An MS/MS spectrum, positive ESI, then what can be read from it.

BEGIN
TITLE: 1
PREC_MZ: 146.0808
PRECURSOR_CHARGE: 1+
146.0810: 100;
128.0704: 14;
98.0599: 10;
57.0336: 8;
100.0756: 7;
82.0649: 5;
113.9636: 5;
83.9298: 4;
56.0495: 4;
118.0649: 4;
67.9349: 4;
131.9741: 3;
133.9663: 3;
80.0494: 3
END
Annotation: The ion is C6H12NO3+. It comes off at 25.2 min.
Fragment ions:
  56.0495 = C3H6N+ loss of C3H6O3
  57.0336 = C3H5O+ loss of C3H7NO2
  80.0494 = C5H6N+ loss of CH6O3
  82.0649 = C5H8N+ loss of CH2O2 + H2O
  98.0599 = C5H8NO+ loss of CH4O2
  100.0756 = C5H10NO+ loss of CH2O2
  128.0704 = C6H10NO2+ loss of H2O
  146.0810 = C6H12NO3+ precursor

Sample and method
Instrument: Q Exactive HF
Study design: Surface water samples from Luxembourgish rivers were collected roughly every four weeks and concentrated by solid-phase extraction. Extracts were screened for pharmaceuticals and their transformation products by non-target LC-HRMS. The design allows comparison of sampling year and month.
Run details: method: LC-HRMS Q Exactive HF, positive mode; setting: river, Luxembourg monitoring; extract: solid-phase extraction (HLB disk), acetonitrile/water 10:90; material: river surface water
Data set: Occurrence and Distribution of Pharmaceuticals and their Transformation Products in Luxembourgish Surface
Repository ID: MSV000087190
